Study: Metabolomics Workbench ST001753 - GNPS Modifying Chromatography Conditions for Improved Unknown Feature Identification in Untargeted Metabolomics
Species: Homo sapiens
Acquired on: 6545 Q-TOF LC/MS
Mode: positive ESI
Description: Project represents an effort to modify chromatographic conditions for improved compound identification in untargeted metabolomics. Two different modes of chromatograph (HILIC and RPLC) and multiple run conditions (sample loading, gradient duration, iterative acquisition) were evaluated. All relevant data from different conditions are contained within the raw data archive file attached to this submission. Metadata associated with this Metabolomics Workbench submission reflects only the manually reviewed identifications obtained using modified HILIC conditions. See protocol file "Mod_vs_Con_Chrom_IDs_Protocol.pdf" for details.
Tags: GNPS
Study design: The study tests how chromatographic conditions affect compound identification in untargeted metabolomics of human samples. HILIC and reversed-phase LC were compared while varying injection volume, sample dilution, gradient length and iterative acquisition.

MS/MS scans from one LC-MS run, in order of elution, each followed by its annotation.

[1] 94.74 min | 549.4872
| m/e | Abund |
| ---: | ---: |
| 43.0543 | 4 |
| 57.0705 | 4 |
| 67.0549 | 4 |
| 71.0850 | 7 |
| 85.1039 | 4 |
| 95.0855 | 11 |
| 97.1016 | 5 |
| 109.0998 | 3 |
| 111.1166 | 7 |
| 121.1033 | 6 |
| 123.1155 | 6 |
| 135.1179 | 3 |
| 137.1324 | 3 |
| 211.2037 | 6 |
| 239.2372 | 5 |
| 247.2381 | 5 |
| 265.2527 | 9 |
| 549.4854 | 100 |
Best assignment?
The ion is C35H65O4+. (p = 0.98).
Peak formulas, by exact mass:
  549.4854 = C35H65O4+ precursor
  265.2527 = C18H33O+
  239.2372 = C16H31O+
  137.1324 = C10H17+
  111.1166 = C8H15+
  97.1016 = C7H13+
  95.0855 = C7H11+
  71.0850 = C5H11+
  67.0549 = C5H7+
  57.0705 = C4H9+
  43.0543 = C3H7+

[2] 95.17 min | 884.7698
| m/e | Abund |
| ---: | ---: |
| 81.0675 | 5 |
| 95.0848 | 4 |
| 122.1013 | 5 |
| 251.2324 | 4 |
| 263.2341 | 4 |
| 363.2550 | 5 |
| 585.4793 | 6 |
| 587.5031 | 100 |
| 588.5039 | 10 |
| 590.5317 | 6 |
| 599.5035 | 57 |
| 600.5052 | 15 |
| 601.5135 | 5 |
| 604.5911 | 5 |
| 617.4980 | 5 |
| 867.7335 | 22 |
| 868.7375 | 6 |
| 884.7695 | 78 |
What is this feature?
triacylglycerol; TG 53:5; C56H98O6; [M+NH4]+. Only the total of carbons and double bonds is known.
Peak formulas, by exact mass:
  884.7695 = C56H102NO6+ precursor
  599.5035 = C39H67O4+
  590.5317 = C34H72NO6+
  587.5031 = C38H67O4+
  95.0848 = C7H11+

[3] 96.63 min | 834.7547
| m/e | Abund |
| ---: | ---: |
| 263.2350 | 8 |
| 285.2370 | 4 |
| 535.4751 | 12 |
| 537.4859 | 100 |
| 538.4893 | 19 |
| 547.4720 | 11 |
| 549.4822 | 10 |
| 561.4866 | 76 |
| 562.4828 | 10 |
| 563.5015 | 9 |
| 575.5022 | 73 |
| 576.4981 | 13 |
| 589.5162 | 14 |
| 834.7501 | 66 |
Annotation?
Level 3: TG 49:2 | C52H96O6 | [M+NH4]+.
Peak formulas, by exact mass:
  834.7501 = C52H100NO6+ precursor
  589.5162 = C38H69O4+
  576.4981 = C36H66NO4+
  575.5022 = C37H67O4+
  563.5015 = C36H67O4+
  562.4828 = C35H64NO4+
  561.4866 = C36H65O4+
  547.4720 = C35H63O4+
  537.4859 = C34H65O4+

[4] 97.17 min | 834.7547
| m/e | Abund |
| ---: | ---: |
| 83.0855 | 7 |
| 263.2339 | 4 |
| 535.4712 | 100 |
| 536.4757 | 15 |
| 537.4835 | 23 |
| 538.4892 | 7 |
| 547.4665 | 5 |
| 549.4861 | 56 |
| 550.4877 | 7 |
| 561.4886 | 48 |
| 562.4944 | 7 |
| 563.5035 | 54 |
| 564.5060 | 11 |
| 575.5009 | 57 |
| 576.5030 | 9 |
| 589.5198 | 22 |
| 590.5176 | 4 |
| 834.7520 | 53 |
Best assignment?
[M+NH4]+ of TG 49:2, C52H96O6 (rule-based lipid annotation).
Peak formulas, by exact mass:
  834.7520 = C52H100NO6+ precursor
  589.5198 = C38H69O4+
  575.5009 = C37H67O4+
  563.5035 = C36H67O4+
  561.4886 = C36H65O4+
  549.4861 = C35H65O4+
  535.4712 = C34H63O4+
  83.0855 = C6H11+

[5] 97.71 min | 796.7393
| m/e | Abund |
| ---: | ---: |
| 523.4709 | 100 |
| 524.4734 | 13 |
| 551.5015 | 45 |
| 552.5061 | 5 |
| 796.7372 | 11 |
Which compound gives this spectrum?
triacylglycerol; TG 46:0; C49H94O6; [M+NH4]+. Sum composition; the individual chains are not resolved.
Peak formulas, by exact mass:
  796.7372 = C49H98NO6+ precursor
  551.5015 = C35H67O4+
  523.4709 = C33H63O4+

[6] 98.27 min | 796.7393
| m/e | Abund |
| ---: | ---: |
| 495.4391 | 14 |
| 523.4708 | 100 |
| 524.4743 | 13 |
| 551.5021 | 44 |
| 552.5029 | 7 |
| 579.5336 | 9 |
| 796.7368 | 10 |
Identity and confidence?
[M+NH4]+ of TG 46:0, C49H94O6 (rule-based lipid annotation). Only the total of carbons and double bonds is known.
Peak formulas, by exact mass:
  796.7368 = C49H98NO6+ precursor
  579.5336 = C37H71O4+
  551.5021 = C35H67O4+
  523.4708 = C33H63O4+
  495.4391 = C31H59O4+

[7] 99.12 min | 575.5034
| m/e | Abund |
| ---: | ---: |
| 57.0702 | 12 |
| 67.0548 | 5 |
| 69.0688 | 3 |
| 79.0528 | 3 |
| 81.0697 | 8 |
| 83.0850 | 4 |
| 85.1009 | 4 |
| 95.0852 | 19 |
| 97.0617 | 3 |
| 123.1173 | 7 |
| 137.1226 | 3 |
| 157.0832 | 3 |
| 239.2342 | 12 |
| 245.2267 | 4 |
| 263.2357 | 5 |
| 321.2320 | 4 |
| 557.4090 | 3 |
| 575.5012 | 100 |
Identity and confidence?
The ion is C37H67O4+. Likely class: Glycerolipids. (p = 0.98).
Peak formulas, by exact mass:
  575.5012 = C37H67O4+ precursor
  263.2357 = C18H31O+
  245.2267 = C18H29+
  123.1173 = C9H15+
  95.0852 = C7H11+
  85.1009 = C6H13+
  83.0850 = C6H11+
  81.0697 = C6H9+
  69.0688 = C5H9+
  67.0548 = C5H7+
  57.0702 = C4H9+

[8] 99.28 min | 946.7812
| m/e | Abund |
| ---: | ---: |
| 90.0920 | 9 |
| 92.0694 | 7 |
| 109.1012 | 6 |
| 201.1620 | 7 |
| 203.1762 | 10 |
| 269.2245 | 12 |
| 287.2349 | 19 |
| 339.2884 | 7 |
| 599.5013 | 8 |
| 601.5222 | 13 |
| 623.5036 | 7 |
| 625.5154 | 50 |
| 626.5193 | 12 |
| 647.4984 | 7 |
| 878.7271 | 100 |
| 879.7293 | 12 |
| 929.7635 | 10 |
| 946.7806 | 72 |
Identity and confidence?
[M+NH4]+ of TG 58:9, C61H100O6 (rule-based lipid annotation). Sum composition; the individual chains are not resolved.
Peak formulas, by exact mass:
  946.7806 = C61H104NO6+ precursor
  625.5154 = C41H69O4+
  623.5036 = C41H67O4+
  601.5222 = C42H67NO+•
  599.5013 = C39H67O4+
  339.2884 = C21H39O3+
  109.1012 = C8H13+
  92.0694 = C3H10NO2+
  90.0920 = C4H12NO+

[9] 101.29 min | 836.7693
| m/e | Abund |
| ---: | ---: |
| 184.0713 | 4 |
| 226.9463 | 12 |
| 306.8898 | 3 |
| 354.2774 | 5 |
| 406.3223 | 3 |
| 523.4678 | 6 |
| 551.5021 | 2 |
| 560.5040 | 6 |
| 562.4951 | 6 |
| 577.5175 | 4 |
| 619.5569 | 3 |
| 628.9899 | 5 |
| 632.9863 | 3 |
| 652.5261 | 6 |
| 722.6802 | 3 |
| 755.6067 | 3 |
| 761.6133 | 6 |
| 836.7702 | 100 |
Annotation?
Formula only (level 4): ion C52H102NO6+; adduct uncertain.
Peak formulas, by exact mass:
  836.7702 = C52H102NO6+ precursor
  722.6802 = C49H88NO2+
  577.5175 = C37H69O4+
  562.4951 = C36H66O4+•
  551.5021 = C35H67O4+
  406.3223 = C29H42O+•
  354.2774 = C24H36NO+

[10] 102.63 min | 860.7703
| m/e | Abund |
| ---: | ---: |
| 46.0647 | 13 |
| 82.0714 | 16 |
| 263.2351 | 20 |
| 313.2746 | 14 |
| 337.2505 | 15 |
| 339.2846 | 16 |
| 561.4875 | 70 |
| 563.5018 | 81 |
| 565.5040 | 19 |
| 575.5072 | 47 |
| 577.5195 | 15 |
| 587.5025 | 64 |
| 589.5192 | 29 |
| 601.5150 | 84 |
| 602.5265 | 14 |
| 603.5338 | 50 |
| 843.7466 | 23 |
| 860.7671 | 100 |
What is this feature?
The ion is C54H102NO6+. Likely class: Glycerolipids. (p = 1.00).
Peak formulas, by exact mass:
  860.7671 = C54H102NO6+ precursor
  603.5338 = C39H71O4+
  602.5265 = C39H70O4+•
  601.5150 = C39H69O4+
  589.5192 = C38H69O4+
  587.5025 = C38H67O4+
  577.5195 = C37H69O4+
  563.5018 = C36H67O4+
  561.4875 = C36H65O4+
  337.2505 = C24H33O+
  313.2746 = C19H37O3+
  263.2351 = C18H31O+

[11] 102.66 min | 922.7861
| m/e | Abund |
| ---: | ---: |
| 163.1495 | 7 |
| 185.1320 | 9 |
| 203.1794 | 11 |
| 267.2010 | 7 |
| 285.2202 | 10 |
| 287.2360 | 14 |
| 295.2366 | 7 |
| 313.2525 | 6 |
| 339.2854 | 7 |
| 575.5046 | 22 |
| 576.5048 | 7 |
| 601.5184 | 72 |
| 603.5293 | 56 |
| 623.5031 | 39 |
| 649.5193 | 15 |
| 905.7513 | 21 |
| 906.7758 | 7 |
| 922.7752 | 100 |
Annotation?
The ion is C59H104NO6+. Likely class: Glycerolipids. (p = 1.00).
Peak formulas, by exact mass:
  922.7752 = C59H104NO6+ precursor
  649.5193 = C43H69O4+
  623.5031 = C41H67O4+
  601.5184 = C39H69O4+
  313.2525 = C22H33O+
  287.2360 = C20H31O+
  285.2202 = C20H29O+
  203.1794 = C15H23+
  185.1320 = C14H17+

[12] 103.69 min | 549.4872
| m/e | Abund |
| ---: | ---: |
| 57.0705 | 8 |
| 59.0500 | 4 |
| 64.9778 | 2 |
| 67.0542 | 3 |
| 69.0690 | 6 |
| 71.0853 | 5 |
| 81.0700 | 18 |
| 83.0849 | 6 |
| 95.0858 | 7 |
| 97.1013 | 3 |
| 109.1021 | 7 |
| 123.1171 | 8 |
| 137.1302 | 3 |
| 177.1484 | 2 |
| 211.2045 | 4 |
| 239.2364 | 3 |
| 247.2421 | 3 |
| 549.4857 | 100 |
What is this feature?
The ion is C35H65O4+. Likely class: Glycerolipids. (p = 0.93).
Peak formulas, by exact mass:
  549.4857 = C35H65O4+ precursor
  247.2421 = C18H31+
  239.2364 = C16H31O+
  211.2045 = C14H27O+
  177.1484 = C9H21O3+
  123.1171 = C9H15+
  97.1013 = C7H13+
  95.0858 = C7H11+
  83.0849 = C6H11+
  81.0700 = C6H9+
  71.0853 = C5H11+
  69.0690 = C5H9+
  67.0542 = C5H7+
  59.0500 = C3H7O+
  57.0705 = C4H9+

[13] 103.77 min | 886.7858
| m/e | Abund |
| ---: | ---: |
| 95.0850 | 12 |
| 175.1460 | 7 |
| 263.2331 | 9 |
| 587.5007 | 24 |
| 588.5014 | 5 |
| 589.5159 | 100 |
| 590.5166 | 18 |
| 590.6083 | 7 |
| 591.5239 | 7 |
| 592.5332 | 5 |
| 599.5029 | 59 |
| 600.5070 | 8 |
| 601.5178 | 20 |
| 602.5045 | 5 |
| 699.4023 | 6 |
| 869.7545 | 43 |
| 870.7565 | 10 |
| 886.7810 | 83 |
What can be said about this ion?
Lipid: TG 53:4 (C56H100O6, [M+NH4]+). Only the total of carbons and double bonds is known.
Peak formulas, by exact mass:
  886.7810 = C56H104NO6+ precursor
  869.7545 = C56H101O6+ loss of NH3
  601.5178 = C39H69O4+
  599.5029 = C39H67O4+
  589.5159 = C38H69O4+
  587.5007 = C38H67O4+
  95.0850 = C7H11+
